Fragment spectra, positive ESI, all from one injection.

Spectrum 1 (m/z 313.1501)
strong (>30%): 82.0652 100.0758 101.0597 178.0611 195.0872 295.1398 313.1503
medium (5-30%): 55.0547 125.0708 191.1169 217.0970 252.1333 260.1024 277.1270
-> Likely formula C13H20N4O5 ([M+H]+, ion C13H21N4O5+). Estimated probability 0.74. RT 128 s.
Peak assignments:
55.0547 C4H7+
82.0652 C5H8N+
100.0758 C5H10NO+
101.0597 C5H9O2+
125.0708 C6H9N2O+
178.0611 C8H8N3O2+
195.0872 C8H11N4O2+
217.0970 C12H13N2O2+
252.1333 C12H18N3O3+
260.1024 C13H14N3O3+
295.1398 C13H19N4O4+
313.1503 C13H21N4O5+ precursor

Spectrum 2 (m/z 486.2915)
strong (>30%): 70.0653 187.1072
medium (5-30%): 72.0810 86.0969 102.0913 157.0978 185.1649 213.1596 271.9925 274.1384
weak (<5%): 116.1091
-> Likely formula C22H39N5O7 ([M+H]+, ion C22H40N5O7+). Likely class: Polypeptides. Estimated probability 0.97. RT 118 s.
Peak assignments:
70.0653 C4H8N+
72.0810 C4H10N+
86.0969 C5H12N+
102.0913 C5H12NO+
157.0978 C7H13N2O2+
185.1649 C10H21N2O+
187.1072 C8H15N2O3+
213.1596 C11H21N2O2+
Possible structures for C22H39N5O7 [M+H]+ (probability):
CC(C)CC(NC(=O)C(N)C(C)C)C(=O)NC(CO)C(=O)N1CCCC1C(=O)NC(C)C(=O)O (11%)
CCC(C)C(NC(=O)C(N)C(C)C)C(=O)NC(CO)C(=O)N1CCCC1C(=O)NC(C)C(=O)O (in silico) (3%)
other (86%)

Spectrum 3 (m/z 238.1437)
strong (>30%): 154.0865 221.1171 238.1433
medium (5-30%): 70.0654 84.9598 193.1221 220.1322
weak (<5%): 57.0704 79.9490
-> Composition C13H20NO3+; not identified further. Estimated probability 1.00. RT 170 s.
Peak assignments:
57.0704 C4H9+
70.0654 C4H8N+
154.0865 C8H12NO2+
193.1221 C12H17O2+
221.1171 C13H17O3+
238.1433 C13H20NO3+ precursor

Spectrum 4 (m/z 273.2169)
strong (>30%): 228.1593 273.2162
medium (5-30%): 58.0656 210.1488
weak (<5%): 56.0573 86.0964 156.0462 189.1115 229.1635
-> Likely formula C14H28N2O3 ([M+H]+, ion C14H29N2O3+). Likely class: Fatty Acyls. Estimated probability 0.91. RT 137 s.
Peak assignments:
58.0656 C3H8N+
210.1488 C12H20NO2+
228.1593 C12H22NO3+
273.2162 C14H29N2O3+ precursor
Possible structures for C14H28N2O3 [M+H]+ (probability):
9-[3-(dimethylamino)propylamino]-9-oxononanoic acid, CN(C)CCCNC(=O)CCCCCCCC(=O)O (46%)
other (54%)

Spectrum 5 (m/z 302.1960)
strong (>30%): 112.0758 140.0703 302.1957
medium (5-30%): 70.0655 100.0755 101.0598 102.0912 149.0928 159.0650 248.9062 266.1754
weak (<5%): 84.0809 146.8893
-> Composition C15H28NO5+; not identified further. Estimated probability 0.99. RT 157 s.
Peak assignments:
70.0655 C4H8N+
84.0809 C5H10N+
100.0755 C5H10NO+
101.0598 C5H9O2+
102.0912 C5H12NO+
112.0758 C6H10NO+
140.0703 C7H10NO2+
159.0650 C7H11O4+
266.1754 C15H24NO3+
302.1957 C15H28NO5+ precursor

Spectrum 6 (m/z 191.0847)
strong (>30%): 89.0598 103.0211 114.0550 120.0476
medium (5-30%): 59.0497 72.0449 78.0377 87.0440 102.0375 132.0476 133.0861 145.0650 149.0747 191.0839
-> Likely formula C7H14N2O2S ([M+H]+, ion C7H15N2O2S+). Likely class: Carboxylic acids and derivatives. Estimated probability 0.94. RT 147 s.
Peak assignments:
59.0497 C3H7O+
72.0449 C3H6NO+
78.0377 C2H8NS+
87.0440 C4H7O2+
102.0375 C4H8NS+
103.0211 C4H7OS+
114.0550 C5H8NO2+
120.0476 C4H10NOS+
132.0476 C5H10NOS+
149.0747 C5H13N2OS+
191.0839 C7H15N2O2S+ precursor

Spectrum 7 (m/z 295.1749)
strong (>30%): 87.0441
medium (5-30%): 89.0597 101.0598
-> Likely formula C13H26O7 ([M+H]+, ion C13H27O7+). Estimated probability 0.94. RT 167 s.
Peak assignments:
87.0441 C4H7O2+
89.0597 C4H9O2+
101.0598 C5H9O2+

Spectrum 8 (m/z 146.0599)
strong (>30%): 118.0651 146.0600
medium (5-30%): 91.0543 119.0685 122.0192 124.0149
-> Composition C9H8NO+; not identified further. Likely class: Indoles and derivatives. Estimated probability 1.00. RT 178 s.
Peak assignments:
91.0543 C7H7+
118.0651 C8H8N+
146.0600 C9H8NO+ precursor

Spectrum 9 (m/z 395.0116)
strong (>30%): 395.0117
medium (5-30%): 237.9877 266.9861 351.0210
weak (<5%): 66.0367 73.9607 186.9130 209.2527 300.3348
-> Unassigned. RT 179 s.

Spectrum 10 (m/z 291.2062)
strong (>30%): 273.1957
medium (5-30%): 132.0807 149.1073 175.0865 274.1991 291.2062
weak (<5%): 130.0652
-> Likely formula C17H26N2O2 ([M+H]+, ion C17H27N2O2+). Likely class: Pyridines and derivatives. Estimated probability 1.00. RT 156 s.
Peak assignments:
132.0807 C9H10N+
149.1073 C9H13N2+
175.0865 C10H11N2O+
273.1957 C17H25N2O+
291.2062 C17H27N2O2+ precursor

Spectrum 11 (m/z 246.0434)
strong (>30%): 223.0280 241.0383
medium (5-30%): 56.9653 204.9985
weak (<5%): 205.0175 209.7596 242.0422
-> Unknown. RT 144 s.

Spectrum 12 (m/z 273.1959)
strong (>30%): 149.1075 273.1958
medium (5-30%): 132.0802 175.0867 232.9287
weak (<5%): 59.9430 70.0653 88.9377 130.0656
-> Composition C17H25N2O+; not identified further. Estimated probability 1.00. RT 156 s.
Peak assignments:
70.0653 C4H8N+
130.0656 C9H8N+
132.0802 C9H10N+
149.1075 C9H13N2+
175.0867 C10H11N2O+
273.1958 C17H25N2O+ precursor

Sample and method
Organism or sample type: Homo sapiens
MS platform: Q Exactive
Extract: 80% methanol
Material: saliva
Time: 16:00 h
Dataset: SEED - Saliva Dataset
MassIVE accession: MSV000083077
